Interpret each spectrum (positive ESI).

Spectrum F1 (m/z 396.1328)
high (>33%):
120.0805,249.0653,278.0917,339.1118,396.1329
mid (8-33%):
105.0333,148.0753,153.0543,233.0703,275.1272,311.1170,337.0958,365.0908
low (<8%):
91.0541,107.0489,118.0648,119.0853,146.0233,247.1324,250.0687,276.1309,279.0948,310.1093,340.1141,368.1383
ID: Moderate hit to 6'-methyl-3-phenylspiro[oxirane-2,7'-quinazolino[3,2-a][1,4]benzodiazepine]-5',13'-dione, c1cccc2c1-n1c(nc3ccccc3c1=O)C1(OC1c1ccccc1)N(C)C2=O; C24H17N3O3 as [M+H]+. The formula is firmer than the structure. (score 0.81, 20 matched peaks). RT 5.8 min.
Peak formulas, by exact mass: m/z 105.0333 C7H5O+ | m/z 107.0489 C7H7O+ | m/z 118.0648 C8H8N+ | m/z 120.0805 C8H10N+ | m/z 148.0753 C9H10NO+ | m/z 233.0703 C15H9N2O+ | m/z 249.0653 C15H9N2O2+ | m/z 278.0917 C16H12N3O2+ | m/z 311.1170 C21H15N2O+ loss of C3H3NO2 | m/z 337.0958 C22H13N2O2+ loss of C2H5NO | m/z 339.1118 C22H15N2O2+ loss of C2H3NO | m/z 365.0908 C23H13N2O3+ loss of CH5N | m/z 396.1329 C24H18N3O3+ (precursor)

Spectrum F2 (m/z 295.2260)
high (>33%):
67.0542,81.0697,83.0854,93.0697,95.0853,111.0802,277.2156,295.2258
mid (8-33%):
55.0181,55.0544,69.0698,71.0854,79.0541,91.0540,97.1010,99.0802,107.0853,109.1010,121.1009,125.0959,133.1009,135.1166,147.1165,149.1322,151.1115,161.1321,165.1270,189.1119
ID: The ion is C18H31O3+. RT 5.8 min.
Peak formulas, by exact mass: m/z 55.0181 C3H3O+ | m/z 55.0544 C4H7+ | m/z 67.0542 C5H7+ | m/z 69.0698 C5H9+ | m/z 71.0854 C5H11+ | m/z 79.0541 C6H7+ | m/z 81.0697 C6H9+ | m/z 83.0854 C6H11+ | m/z 91.0540 C7H7+ | m/z 93.0697 C7H9+ | m/z 95.0853 C7H11+ | m/z 97.1010 C7H13+ | m/z 99.0802 C6H11O+ | m/z 107.0853 C8H11+ | m/z 109.1010 C8H13+ | m/z 111.0802 C7H11O+ | m/z 121.1009 C9H13+ | m/z 125.0959 C8H13O+ | m/z 133.1009 C10H13+ | m/z 135.1166 C10H15+ | m/z 147.1165 C11H15+ | m/z 149.1322 C11H17+ | m/z 151.1115 C10H15O+ | m/z 161.1321 C12H17+ | m/z 165.1270 C11H17O+ | m/z 277.2156 C18H29O2+ loss of H2O | m/z 295.2258 C18H31O3+ (precursor)

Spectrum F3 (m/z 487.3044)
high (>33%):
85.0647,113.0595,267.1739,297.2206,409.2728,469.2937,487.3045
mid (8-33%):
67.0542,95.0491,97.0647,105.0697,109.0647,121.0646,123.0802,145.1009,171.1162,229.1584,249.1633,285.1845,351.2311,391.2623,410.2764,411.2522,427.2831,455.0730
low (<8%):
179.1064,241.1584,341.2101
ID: The ion is C29H43O6+. Likely class: Steroids and steroid derivatives. RT 5.9 min.
Peak formulas, by exact mass: m/z 67.0542 C5H7+ | m/z 85.0647 C5H9O+ | m/z 95.0491 C6H7O+ | m/z 97.0647 C6H9O+ | m/z 105.0697 C8H9+ | m/z 109.0647 C7H9O+ | m/z 113.0595 C6H9O2+ | m/z 121.0646 C8H9O+ | m/z 123.0802 C8H11O+ | m/z 145.1009 C11H13+ | m/z 171.1162 C13H15+ | m/z 179.1064 C11H15O2+ | m/z 229.1584 C16H21O+ | m/z 241.1584 C17H21O+ | m/z 249.1633 C19H21+ | m/z 267.1739 C19H23O+ | m/z 285.1845 C19H25O2+ | m/z 297.2206 C21H29O+ | m/z 341.2101 C22H29O3+ | m/z 351.2311 C24H31O2+ | m/z 391.2623 C27H35O2+ loss of C2H8O4 | m/z 409.2728 C27H37O3+ loss of C2H6O3 | m/z 411.2522 C26H35O4+ loss of C3H8O2 | m/z 427.2831 C27H39O4+ loss of C2H4O2 | m/z 469.2937 C29H41O5+ loss of H2O | m/z 487.3045 C29H43O6+ (precursor)

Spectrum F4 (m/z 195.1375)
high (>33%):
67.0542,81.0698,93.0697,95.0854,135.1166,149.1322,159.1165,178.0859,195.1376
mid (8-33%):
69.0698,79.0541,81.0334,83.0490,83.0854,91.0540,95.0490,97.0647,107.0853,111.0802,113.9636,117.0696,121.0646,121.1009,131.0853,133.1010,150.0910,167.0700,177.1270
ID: The ion is C12H19O2+. RT 5.9 min.
Peak formulas, by exact mass: m/z 67.0542 C5H7+ | m/z 69.0698 C5H9+ | m/z 79.0541 C6H7+ | m/z 81.0334 C5H5O+ | m/z 81.0698 C6H9+ | m/z 83.0490 C5H7O+ | m/z 83.0854 C6H11+ | m/z 91.0540 C7H7+ | m/z 93.0697 C7H9+ | m/z 95.0490 C6H7O+ | m/z 95.0854 C7H11+ | m/z 97.0647 C6H9O+ loss of C6H10O | m/z 107.0853 C8H11+ loss of C4H8O2 | m/z 111.0802 C7H11O+ loss of C5H8O | m/z 117.0696 C9H9+ loss of C3H10O2 | m/z 121.0646 C8H9O+ loss of C4H10O | m/z 121.1009 C9H13+ loss of C3H6O2 | m/z 131.0853 C10H11+ loss of C2H8O2 | m/z 133.1010 C10H13+ loss of C2H6O2 | m/z 135.1166 C10H15+ loss of C2H4O2 | m/z 149.1322 C11H17+ loss of CH2O2 | m/z 159.1165 C12H15+ loss of 2 H2O | m/z 177.1270 C12H17O+ loss of H2O | m/z 195.1376 C12H19O2+ (precursor)

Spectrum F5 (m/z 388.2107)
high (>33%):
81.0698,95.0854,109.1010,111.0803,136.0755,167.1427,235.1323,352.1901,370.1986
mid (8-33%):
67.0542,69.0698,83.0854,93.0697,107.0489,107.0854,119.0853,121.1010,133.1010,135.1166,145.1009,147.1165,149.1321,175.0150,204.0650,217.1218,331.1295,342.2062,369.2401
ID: The ion is C22H30NO5+. RT 5.9 min.
Peak formulas, by exact mass: m/z 67.0542 C5H7+ | m/z 69.0698 C5H9+ | m/z 81.0698 C6H9+ | m/z 83.0854 C6H11+ | m/z 93.0697 C7H9+ | m/z 95.0854 C7H11+ | m/z 107.0489 C7H7O+ | m/z 107.0854 C8H11+ | m/z 109.1010 C8H13+ | m/z 111.0803 C7H11O+ | m/z 119.0853 C9H11+ | m/z 121.1010 C9H13+ | m/z 133.1010 C10H13+ | m/z 135.1166 C10H15+ | m/z 136.0755 C8H10NO+ | m/z 145.1009 C11H13+ | m/z 147.1165 C11H15+ | m/z 149.1321 C11H17+ | m/z 167.1427 C11H19O+ | m/z 204.0650 C11H10NO3+ | m/z 217.1218 C14H17O2+ | m/z 235.1323 C14H19O3+ | m/z 342.2062 C21H28NO3+ loss of CH2O2 | m/z 352.1901 C22H26NO3+ loss of 2 H2O

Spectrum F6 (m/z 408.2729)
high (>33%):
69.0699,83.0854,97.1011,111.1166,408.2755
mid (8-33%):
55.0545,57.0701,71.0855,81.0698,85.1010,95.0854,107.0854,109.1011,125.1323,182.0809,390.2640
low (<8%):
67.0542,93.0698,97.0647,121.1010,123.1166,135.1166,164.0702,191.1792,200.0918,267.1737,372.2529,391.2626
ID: The ion is C23H38NO5+. RT 6.0 min.
Peak formulas, by exact mass: m/z 55.0545 C4H7+ | m/z 57.0701 C4H9+ | m/z 67.0542 C5H7+ | m/z 69.0699 C5H9+ | m/z 71.0855 C5H11+ | m/z 81.0698 C6H9+ | m/z 83.0854 C6H11+ | m/z 85.1010 C6H13+ | m/z 93.0698 C7H9+ | m/z 95.0854 C7H11+ | m/z 97.0647 C6H9O+ | m/z 97.1011 C7H13+ | m/z 107.0854 C8H11+ | m/z 109.1011 C8H13+ | m/z 111.1166 C8H15+ | m/z 121.1010 C9H13+ | m/z 123.1166 C9H15+ | m/z 125.1323 C9H17+ | m/z 135.1166 C10H15+ | m/z 164.0702 C9H10NO2+ | m/z 182.0809 C9H12NO3+ | m/z 191.1792 C14H23+ | m/z 200.0918 C9H14NO4+ | m/z 372.2529 C23H34NO3+ loss of 2 H2O | m/z 390.2640 C23H36NO4+ loss of H2O | m/z 408.2755 C23H38NO5+ (precursor)

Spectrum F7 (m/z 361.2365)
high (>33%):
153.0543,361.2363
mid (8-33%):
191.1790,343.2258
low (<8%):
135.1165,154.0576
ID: Likely formula C22H32O4 ([M+H]+, ion C22H33O4+). RT 6.0 min.
Peak formulas, by exact mass: m/z 135.1165 C10H15+ | m/z 153.0543 C8H9O3+ | m/z 191.1790 C14H23+ | m/z 343.2258 C22H31O3+ loss of H2O | m/z 361.2363 C22H33O4+ (precursor)

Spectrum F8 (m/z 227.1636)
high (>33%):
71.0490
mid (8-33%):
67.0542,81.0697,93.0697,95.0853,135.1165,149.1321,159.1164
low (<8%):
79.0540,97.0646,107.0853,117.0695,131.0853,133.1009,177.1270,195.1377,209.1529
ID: The ion is C13H23O3+. Likely class: Fatty Acyls. RT 6.0 min.
Peak formulas, by exact mass: m/z 67.0542 C5H7+ | m/z 71.0490 C4H7O+ | m/z 79.0540 C6H7+ | m/z 81.0697 C6H9+ | m/z 93.0697 C7H9+ | m/z 95.0853 C7H11+ | m/z 107.0853 C8H11+ | m/z 133.1009 C10H13+ loss of C3H10O3 | m/z 135.1165 C10H15+ loss of C3H8O3 | m/z 149.1321 C11H17+ loss of C2H6O3 | m/z 159.1164 C12H15+ loss of CH8O3 | m/z 177.1270 C12H17O+ loss of CH6O2 | m/z 209.1529 C13H21O2+ loss of H2O

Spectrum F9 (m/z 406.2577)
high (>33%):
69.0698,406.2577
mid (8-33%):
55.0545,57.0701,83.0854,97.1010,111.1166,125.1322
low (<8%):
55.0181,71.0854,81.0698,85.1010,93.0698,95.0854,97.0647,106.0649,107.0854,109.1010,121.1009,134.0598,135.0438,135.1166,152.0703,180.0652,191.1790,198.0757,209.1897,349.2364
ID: The ion is C23H36NO5+. RT 6.0 min.
Peak formulas, by exact mass: m/z 55.0181 C3H3O+ | m/z 55.0545 C4H7+ | m/z 57.0701 C4H9+ | m/z 69.0698 C5H9+ | m/z 71.0854 C5H11+ | m/z 81.0698 C6H9+ | m/z 83.0854 C6H11+ | m/z 85.1010 C6H13+ | m/z 93.0698 C7H9+ | m/z 95.0854 C7H11+ | m/z 97.0647 C6H9O+ | m/z 97.1010 C7H13+ | m/z 106.0649 C7H8N+ | m/z 107.0854 C8H11+ | m/z 109.1010 C8H13+ | m/z 111.1166 C8H15+ | m/z 121.1009 C9H13+ | m/z 125.1322 C9H17+ | m/z 134.0598 C8H8NO+ | m/z 135.0438 C8H7O2+ | m/z 135.1166 C10H15+ | m/z 152.0703 C8H10NO2+ | m/z 180.0652 C9H10NO3+ | m/z 191.1790 C14H23+ | m/z 198.0757 C9H12NO4+ | m/z 209.1897 C14H25O+ | m/z 349.2364 C21H33O4+ loss of C2H3NO | m/z 406.2577 C23H36NO5+ (precursor)

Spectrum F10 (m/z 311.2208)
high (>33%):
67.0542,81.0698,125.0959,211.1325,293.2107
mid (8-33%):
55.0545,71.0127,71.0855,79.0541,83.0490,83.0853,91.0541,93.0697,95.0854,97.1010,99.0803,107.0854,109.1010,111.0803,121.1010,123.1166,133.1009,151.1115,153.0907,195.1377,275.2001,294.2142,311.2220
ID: The ion is C18H31O4+. RT 6.0 min.
Peak formulas, by exact mass: m/z 55.0545 C4H7+ | m/z 67.0542 C5H7+ | m/z 71.0127 C3H3O2+ | m/z 71.0855 C5H11+ | m/z 79.0541 C6H7+ | m/z 81.0698 C6H9+ | m/z 83.0490 C5H7O+ | m/z 83.0853 C6H11+ | m/z 91.0541 C7H7+ | m/z 93.0697 C7H9+ | m/z 95.0854 C7H11+ | m/z 97.1010 C7H13+ | m/z 99.0803 C6H11O+ | m/z 107.0854 C8H11+ | m/z 109.1010 C8H13+ | m/z 111.0803 C7H11O+ | m/z 121.1010 C9H13+ | m/z 123.1166 C9H15+ | m/z 125.0959 C8H13O+ | m/z 133.1009 C10H13+ | m/z 151.1115 C10H15O+ | m/z 153.0907 C9H13O2+ | m/z 195.1377 C12H19O2+ | m/z 211.1325 C12H19O3+ | m/z 275.2001 C18H27O2+ loss of 2 H2O | m/z 293.2107 C18H29O3+ loss of H2O | m/z 311.2220 C18H31O4+ (precursor)

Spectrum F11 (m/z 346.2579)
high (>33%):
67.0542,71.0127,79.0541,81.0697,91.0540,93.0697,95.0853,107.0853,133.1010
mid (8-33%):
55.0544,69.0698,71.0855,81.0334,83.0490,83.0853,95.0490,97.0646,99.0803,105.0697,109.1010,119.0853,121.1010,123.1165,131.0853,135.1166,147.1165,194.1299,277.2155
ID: Likely formula C18H32O5 ([M+NH4]+, ion C18H36NO5+). RT 6.0 min.
Peak formulas, by exact mass: m/z 55.0544 C4H7+ | m/z 67.0542 C5H7+ | m/z 69.0698 C5H9+ | m/z 71.0127 C3H3O2+ | m/z 71.0855 C5H11+ | m/z 79.0541 C6H7+ | m/z 81.0334 C5H5O+ | m/z 81.0697 C6H9+ | m/z 83.0490 C5H7O+ | m/z 83.0853 C6H11+ | m/z 91.0540 C7H7+ | m/z 93.0697 C7H9+ | m/z 95.0490 C6H7O+ | m/z 95.0853 C7H11+ | m/z 97.0646 C6H9O+ | m/z 99.0803 C6H11O+ | m/z 105.0697 C8H9+ | m/z 107.0853 C8H11+ | m/z 109.1010 C8H13+ | m/z 119.0853 C9H11+ | m/z 121.1010 C9H13+ | m/z 123.1165 C9H15+ | m/z 131.0853 C10H11+ | m/z 133.1010 C10H13+ | m/z 135.1166 C10H15+ | m/z 147.1165 C11H15+

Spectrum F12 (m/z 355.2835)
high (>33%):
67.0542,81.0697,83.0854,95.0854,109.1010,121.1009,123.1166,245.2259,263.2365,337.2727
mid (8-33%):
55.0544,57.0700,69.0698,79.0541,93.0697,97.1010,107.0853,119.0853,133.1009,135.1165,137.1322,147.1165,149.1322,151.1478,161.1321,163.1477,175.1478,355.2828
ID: The ion is C21H39O4+. RT 6.0 min.
Peak formulas, by exact mass: m/z 55.0544 C4H7+ | m/z 57.0700 C4H9+ | m/z 67.0542 C5H7+ | m/z 69.0698 C5H9+ | m/z 79.0541 C6H7+ | m/z 81.0697 C6H9+ | m/z 83.0854 C6H11+ | m/z 93.0697 C7H9+ | m/z 95.0854 C7H11+ | m/z 97.1010 C7H13+ | m/z 107.0853 C8H11+ | m/z 109.1010 C8H13+ | m/z 119.0853 C9H11+ | m/z 121.1009 C9H13+ | m/z 123.1166 C9H15+ | m/z 133.1009 C10H13+ | m/z 135.1165 C10H15+ | m/z 137.1322 C10H17+ | m/z 147.1165 C11H15+ | m/z 149.1322 C11H17+ | m/z 151.1478 C11H19+ | m/z 161.1321 C12H17+ | m/z 163.1477 C12H19+ | m/z 175.1478 C13H19+ | m/z 245.2259 C18H29+ | m/z 263.2365 C18H31O+ loss of C3H8O3 | m/z 337.2727 C21H37O3+ loss of H2O | m/z 355.2828 C21H39O4+ (precursor)

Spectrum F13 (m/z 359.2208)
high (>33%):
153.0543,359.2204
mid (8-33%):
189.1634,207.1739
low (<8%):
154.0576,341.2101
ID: The ion is C22H31O4+. Likely class: Prenol lipids. RT 6.0 min.
Peak formulas, by exact mass: m/z 153.0543 C8H9O3+ | m/z 189.1634 C14H21+ | m/z 207.1739 C14H23O+ | m/z 341.2101 C22H29O3+ loss of H2O | m/z 359.2204 C22H31O4+ (precursor)

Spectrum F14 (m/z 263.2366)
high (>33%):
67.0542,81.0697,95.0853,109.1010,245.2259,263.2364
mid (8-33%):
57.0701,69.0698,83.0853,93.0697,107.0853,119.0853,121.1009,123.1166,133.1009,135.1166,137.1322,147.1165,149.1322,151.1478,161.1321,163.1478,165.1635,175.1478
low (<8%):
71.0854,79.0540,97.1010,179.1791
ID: The ion is C18H31O+. Likely class: Fatty Acyls. RT 6.1 min.
Peak formulas, by exact mass: m/z 57.0701 C4H9+ | m/z 67.0542 C5H7+ | m/z 69.0698 C5H9+ | m/z 71.0854 C5H11+ | m/z 79.0540 C6H7+ | m/z 81.0697 C6H9+ | m/z 83.0853 C6H11+ | m/z 93.0697 C7H9+ | m/z 95.0853 C7H11+ | m/z 97.1010 C7H13+ | m/z 107.0853 C8H11+ | m/z 109.1010 C8H13+ | m/z 119.0853 C9H11+ | m/z 121.1009 C9H13+ | m/z 123.1166 C9H15+ | m/z 133.1009 C10H13+ | m/z 135.1166 C10H15+ | m/z 137.1322 C10H17+ | m/z 147.1165 C11H15+ | m/z 149.1322 C11H17+ | m/z 151.1478 C11H19+ | m/z 161.1321 C12H17+ | m/z 163.1478 C12H19+ | m/z 165.1635 C12H21+ loss of C6H10O | m/z 175.1478 C13H19+ loss of C5H12O | m/z 179.1791 C13H23+ loss of C5H8O | m/z 245.2259 C18H29+ loss of H2O | m/z 263.2364 C18H31O+ (precursor)

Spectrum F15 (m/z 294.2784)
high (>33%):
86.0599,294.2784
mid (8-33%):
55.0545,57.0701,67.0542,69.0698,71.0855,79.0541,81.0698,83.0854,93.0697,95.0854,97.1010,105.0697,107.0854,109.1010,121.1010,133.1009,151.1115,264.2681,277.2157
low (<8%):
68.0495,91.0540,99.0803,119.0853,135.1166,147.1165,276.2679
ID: The ion is C19H36NO+. RT 6.1 min.
Peak formulas, by exact mass: m/z 55.0545 C4H7+ | m/z 57.0701 C4H9+ | m/z 67.0542 C5H7+ | m/z 68.0495 C4H6N+ | m/z 69.0698 C5H9+ | m/z 71.0855 C5H11+ | m/z 79.0541 C6H7+ | m/z 81.0698 C6H9+ | m/z 83.0854 C6H11+ | m/z 86.0599 C4H8NO+ | m/z 91.0540 C7H7+ | m/z 93.0697 C7H9+ | m/z 95.0854 C7H11+ | m/z 97.1010 C7H13+ | m/z 99.0803 C6H11O+ | m/z 105.0697 C8H9+ | m/z 107.0854 C8H11+ | m/z 109.1010 C8H13+ | m/z 119.0853 C9H11+ | m/z 121.1010 C9H13+ | m/z 133.1009 C10H13+ | m/z 135.1166 C10H15+ | m/z 147.1165 C11H15+ | m/z 151.1115 C10H15O+ | m/z 264.2681 C18H34N+ loss of CH2O | m/z 276.2679 C19H34N+ loss of H2O | m/z 294.2784 C19H36NO+ (precursor)

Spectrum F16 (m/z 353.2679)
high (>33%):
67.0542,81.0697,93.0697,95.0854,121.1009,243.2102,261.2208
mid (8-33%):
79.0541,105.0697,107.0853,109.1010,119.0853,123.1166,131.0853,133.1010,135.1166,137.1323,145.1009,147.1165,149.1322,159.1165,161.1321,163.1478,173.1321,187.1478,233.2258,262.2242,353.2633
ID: Lipid MG 18:3 (C21H36O4, [M+H]+); chains and positions are not fixed. RT 6.1 min.
Peak formulas, by exact mass: m/z 67.0542 C5H7+ | m/z 79.0541 C6H7+ | m/z 81.0697 C6H9+ | m/z 93.0697 C7H9+ | m/z 95.0854 C7H11+ | m/z 105.0697 C8H9+ | m/z 107.0853 C8H11+ | m/z 109.1010 C8H13+ | m/z 119.0853 C9H11+ | m/z 121.1009 C9H13+ | m/z 123.1166 C9H15+ | m/z 131.0853 C10H11+ | m/z 133.1010 C10H13+ | m/z 135.1166 C10H15+ | m/z 137.1323 C10H17+ | m/z 145.1009 C11H13+ | m/z 147.1165 C11H15+ | m/z 149.1322 C11H17+ | m/z 159.1165 C12H15+ | m/z 161.1321 C12H17+ | m/z 163.1478 C12H19+ | m/z 173.1321 C13H17+ | m/z 187.1478 C14H19+ | m/z 233.2258 C17H29+ | m/z 243.2102 C18H27+ | m/z 261.2208 C18H29O+ loss of C3H8O3

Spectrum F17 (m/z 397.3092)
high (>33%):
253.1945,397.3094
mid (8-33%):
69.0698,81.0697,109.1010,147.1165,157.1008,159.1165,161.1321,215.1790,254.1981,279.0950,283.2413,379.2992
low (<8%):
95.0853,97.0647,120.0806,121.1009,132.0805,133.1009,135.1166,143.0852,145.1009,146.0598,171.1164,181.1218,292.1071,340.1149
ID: The ion is C27H41O2+. RT 6.1 min.
Peak formulas, by exact mass: m/z 69.0698 C5H9+ | m/z 81.0697 C6H9+ | m/z 95.0853 C7H11+ | m/z 97.0647 C6H9O+ | m/z 109.1010 C8H13+ | m/z 121.1009 C9H13+ | m/z 133.1009 C10H13+ | m/z 135.1166 C10H15+ | m/z 143.0852 C11H11+ | m/z 145.1009 C11H13+ | m/z 147.1165 C11H15+ | m/z 157.1008 C12H13+ | m/z 159.1165 C12H15+ | m/z 161.1321 C12H17+ | m/z 171.1164 C13H15+ | m/z 181.1218 C11H17O2+ | m/z 215.1790 C16H23+ | m/z 253.1945 C19H25+ | m/z 283.2413 C21H31+ | m/z 379.2992 C27H39O+ loss of H2O | m/z 397.3094 C27H41O2+ (precursor)

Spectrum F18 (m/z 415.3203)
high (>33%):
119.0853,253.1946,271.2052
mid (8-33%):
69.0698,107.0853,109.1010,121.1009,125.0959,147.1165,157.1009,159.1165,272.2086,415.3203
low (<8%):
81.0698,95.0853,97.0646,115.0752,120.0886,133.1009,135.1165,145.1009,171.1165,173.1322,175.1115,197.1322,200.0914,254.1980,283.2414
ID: Level 3: C27H42O3 | [M+H]+ | diosgenin or isomer | CC1CCC2(OC1)OC1CC3C4CC=C5CC(O)CCC5(C)C4CCC3(C)C1C2C. (Lipids and lipid-like molecules / Prenol lipids). RT 6.1 min.
Peak formulas, by exact mass: m/z 81.0698 C6H9+ | m/z 95.0853 C7H11+ | m/z 107.0853 C8H11+ | m/z 109.1010 C8H13+ | m/z 119.0853 C9H11+ | m/z 121.1009 C9H13+ | m/z 133.1009 C10H13+ | m/z 135.1165 C10H15+ | m/z 145.1009 C11H13+ | m/z 147.1165 C11H15+ | m/z 157.1009 C12H13+ | m/z 159.1165 C12H15+ | m/z 171.1165 C13H15+ | m/z 173.1322 C13H17+ | m/z 175.1115 C12H15O+ | m/z 197.1322 C15H17+ | m/z 253.1946 C19H25+ | m/z 271.2052 C19H27O+ | m/z 283.2414 C21H31+ | m/z 415.3203 C27H43O3+ (precursor)

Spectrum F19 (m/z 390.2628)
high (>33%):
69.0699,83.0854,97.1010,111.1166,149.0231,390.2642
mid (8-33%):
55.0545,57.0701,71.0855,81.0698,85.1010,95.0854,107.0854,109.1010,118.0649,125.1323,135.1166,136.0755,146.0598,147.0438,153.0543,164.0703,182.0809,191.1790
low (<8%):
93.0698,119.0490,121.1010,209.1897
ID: The ion is C23H36NO4+. RT 6.1 min.
Peak formulas, by exact mass: m/z 55.0545 C4H7+ | m/z 57.0701 C4H9+ | m/z 69.0699 C5H9+ | m/z 71.0855 C5H11+ | m/z 81.0698 C6H9+ | m/z 83.0854 C6H11+ | m/z 85.1010 C6H13+ | m/z 93.0698 C7H9+ | m/z 95.0854 C7H11+ | m/z 97.1010 C7H13+ | m/z 107.0854 C8H11+ | m/z 109.1010 C8H13+ | m/z 111.1166 C8H15+ | m/z 118.0649 C8H8N+ | m/z 119.0490 C8H7O+ | m/z 121.1010 C9H13+ | m/z 125.1323 C9H17+ | m/z 135.1166 C10H15+ | m/z 136.0755 C8H10NO+ | m/z 146.0598 C9H8NO+ | m/z 147.0438 C9H7O2+ | m/z 149.0231 C8H5O3+ | m/z 153.0543 C8H9O3+ | m/z 164.0703 C9H10NO2+ | m/z 182.0809 C9H12NO3+ | m/z 191.1790 C14H23+ | m/z 209.1897 C14H25O+ | m/z 390.2642 C23H36NO4+ (precursor)

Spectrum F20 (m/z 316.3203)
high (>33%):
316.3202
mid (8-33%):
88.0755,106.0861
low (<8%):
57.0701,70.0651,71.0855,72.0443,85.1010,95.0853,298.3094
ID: The ion is C19H42NO2+. RT 6.2 min.
Peak formulas, by exact mass: m/z 57.0701 C4H9+ | m/z 71.0855 C5H11+ | m/z 85.1010 C6H13+ | m/z 298.3094 C19H40NO+ loss of H2O | m/z 316.3202 C19H42NO2+ (precursor)

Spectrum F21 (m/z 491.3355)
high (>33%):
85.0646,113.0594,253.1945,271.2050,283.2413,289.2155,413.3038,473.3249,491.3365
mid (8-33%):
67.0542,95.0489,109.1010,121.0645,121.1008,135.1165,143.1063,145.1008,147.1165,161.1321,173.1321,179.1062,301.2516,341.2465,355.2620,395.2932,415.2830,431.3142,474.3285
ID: The ion is C29H47O6+. RT 6.2 min.
Peak formulas, by exact mass: m/z 67.0542 C5H7+ | m/z 85.0646 C5H9O+ | m/z 95.0489 C6H7O+ | m/z 109.1010 C8H13+ | m/z 113.0594 C6H9O2+ | m/z 121.0645 C8H9O+ | m/z 121.1008 C9H13+ | m/z 135.1165 C10H15+ | m/z 143.1063 C8H15O2+ | m/z 145.1008 C11H13+ | m/z 147.1165 C11H15+ | m/z 161.1321 C12H17+ | m/z 173.1321 C13H17+ | m/z 179.1062 C11H15O2+ | m/z 253.1945 C19H25+ | m/z 271.2050 C19H27O+ | m/z 283.2413 C21H31+ | m/z 289.2155 C19H29O2+ | m/z 301.2516 C21H33O+ | m/z 341.2465 C23H33O2+ | m/z 355.2620 C24H35O2+ | m/z 395.2932 C27H39O2+ loss of C2H8O4 | m/z 413.3038 C27H41O3+ loss of C2H6O3 | m/z 415.2830 C26H39O4+ loss of C3H8O2 | m/z 431.3142 C27H43O4+ loss of C2H4O2 | m/z 473.3249 C29H45O5+ loss of H2O | m/z 491.3365 C29H47O6+ (precursor)

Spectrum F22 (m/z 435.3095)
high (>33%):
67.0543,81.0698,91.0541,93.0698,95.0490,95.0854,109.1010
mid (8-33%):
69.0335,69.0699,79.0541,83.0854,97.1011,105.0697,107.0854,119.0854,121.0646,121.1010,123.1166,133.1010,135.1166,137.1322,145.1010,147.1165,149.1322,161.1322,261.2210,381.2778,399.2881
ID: The ion is C26H43O5+. RT 6.2 min.
Peak formulas, by exact mass: m/z 67.0543 C5H7+ | m/z 69.0335 C4H5O+ | m/z 69.0699 C5H9+ | m/z 79.0541 C6H7+ | m/z 81.0698 C6H9+ | m/z 83.0854 C6H11+ | m/z 91.0541 C7H7+ | m/z 93.0698 C7H9+ | m/z 95.0490 C6H7O+ | m/z 95.0854 C7H11+ | m/z 97.1011 C7H13+ | m/z 105.0697 C8H9+ | m/z 107.0854 C8H11+ | m/z 109.1010 C8H13+ | m/z 119.0854 C9H11+ | m/z 121.0646 C8H9O+ | m/z 121.1010 C9H13+ | m/z 123.1166 C9H15+ | m/z 133.1010 C10H13+ | m/z 135.1166 C10H15+ | m/z 137.1322 C10H17+ | m/z 145.1010 C11H13+ | m/z 147.1165 C11H15+ | m/z 149.1322 C11H17+ | m/z 161.1322 C12H17+ | m/z 261.2210 C18H29O+ | m/z 381.2778 C26H37O2+ loss of 3 H2O | m/z 399.2881 C26H39O3+ loss of 2 H2O

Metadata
Study organism: Alternaria
MS platform: Q Exactive
Study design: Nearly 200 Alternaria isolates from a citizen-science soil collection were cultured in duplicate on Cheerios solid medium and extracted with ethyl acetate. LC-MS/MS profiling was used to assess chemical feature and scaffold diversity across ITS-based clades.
Time: 3 weeks
Material: fungal culture extract
Method: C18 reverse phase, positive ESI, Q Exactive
Extract: ethyl acetate
Data set: Chemical and Genetic Fungal Diversity
MassIVE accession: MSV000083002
